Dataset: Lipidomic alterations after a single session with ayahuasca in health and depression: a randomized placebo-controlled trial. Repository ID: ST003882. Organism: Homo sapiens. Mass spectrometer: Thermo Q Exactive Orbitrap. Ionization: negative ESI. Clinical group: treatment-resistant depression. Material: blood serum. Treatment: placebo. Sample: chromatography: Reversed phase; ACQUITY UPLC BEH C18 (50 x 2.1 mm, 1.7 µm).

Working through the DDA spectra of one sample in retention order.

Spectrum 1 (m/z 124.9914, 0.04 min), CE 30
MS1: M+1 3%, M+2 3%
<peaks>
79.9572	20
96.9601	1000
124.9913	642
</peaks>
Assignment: [M-H]- of C2H6O4S: Ethyl sulfate, CCOS(=O)(=O)O. (p = 0.96).
Ranked candidates for C2H6O4S [M-H]-: Ethyl sulfate, CCOS(=O)(=O)O 0.96; none of these 0.04
Assigned peaks: 124.9913 precursor; 96.9601 HO4S- hydrogen sulfate

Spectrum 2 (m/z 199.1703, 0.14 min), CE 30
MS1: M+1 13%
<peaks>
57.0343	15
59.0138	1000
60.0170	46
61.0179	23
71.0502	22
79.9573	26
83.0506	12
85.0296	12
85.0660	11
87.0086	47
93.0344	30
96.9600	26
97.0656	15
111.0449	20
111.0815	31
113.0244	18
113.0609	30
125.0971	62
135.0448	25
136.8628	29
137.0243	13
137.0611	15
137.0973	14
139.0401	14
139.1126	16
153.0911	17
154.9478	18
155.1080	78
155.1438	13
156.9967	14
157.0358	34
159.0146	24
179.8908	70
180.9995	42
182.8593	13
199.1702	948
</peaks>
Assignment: Likely formula C12H24O2 ([M-H]-, ion C12H23O2-). (p = 0.94).
Ranked candidates for C12H24O2 [M-H]-: Decyl acetate, CCCCCCCCCCOC(C)=O 0.28; Methyl undecanoate, CCCCCCCCCCC(=O)OC 0.05; Ethyl decanoate, CCCCCCCCCC(=O)OCC 0.04; Octyl isobutyrate, CCCCCCCCOC(=O)C(C)C 0.03; none of these 0.60
Assigned peaks: 199.1702 precursor; 155.1080 C9H15O2-; 125.0971 C8H13O-; 59.0138 C2H3O2-

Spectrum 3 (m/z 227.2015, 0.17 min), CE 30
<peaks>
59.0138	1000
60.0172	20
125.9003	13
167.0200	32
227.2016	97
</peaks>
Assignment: Likely formula C14H28O2 ([M-H]-, ion C14H27O2-). (p = 0.98).
Ranked candidates for C14H28O2 [M-H]-: Dodecyl acetate, CCCCCCCCCCCCOC(C)=O 0.45; none of these 0.55
Assigned peaks: 227.2016 precursor; 59.0138 C2H3O2-

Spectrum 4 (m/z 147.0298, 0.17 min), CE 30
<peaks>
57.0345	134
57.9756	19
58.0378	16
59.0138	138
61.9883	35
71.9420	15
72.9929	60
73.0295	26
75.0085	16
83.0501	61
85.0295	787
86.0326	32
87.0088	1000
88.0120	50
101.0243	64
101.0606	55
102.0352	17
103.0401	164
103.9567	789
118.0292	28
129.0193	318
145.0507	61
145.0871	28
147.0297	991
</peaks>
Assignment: Ion formula C5H7O5-; adduct and structure open. (p = 1.00).
Assigned peaks: 147.0297 precursor; 129.0193 C5H5O4-; 103.0401 C4H7O3-; 101.0243 C4H5O3-; 87.0088 C3H3O3-; 85.0295 C4H5O2-; 72.9929 C2HO3-; 59.0138 C2H3O2-; 57.0345 C3H5O-

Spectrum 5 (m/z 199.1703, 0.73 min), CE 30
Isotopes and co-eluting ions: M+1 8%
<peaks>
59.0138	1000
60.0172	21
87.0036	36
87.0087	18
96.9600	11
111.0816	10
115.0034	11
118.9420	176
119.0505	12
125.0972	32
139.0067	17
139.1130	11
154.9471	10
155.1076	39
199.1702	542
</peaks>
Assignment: Likely formula C12H24O2 ([M-H]-, ion C12H23O2-). (p = 0.96).
Ranked candidates for C12H24O2 [M-H]-: Methyl undecanoate, CCCCCCCCCCC(=O)OC 0.10; Decyl acetate, CCCCCCCCCCOC(C)=O 0.05; Ethyl decanoate, CCCCCCCCCC(=O)OCC 0.04; Octyl isobutyrate, CCCCCCCCOC(=O)C(C)C 0.03; none of these 0.78
Assigned peaks: 199.1702 precursor; 59.0138 C2H3O2-
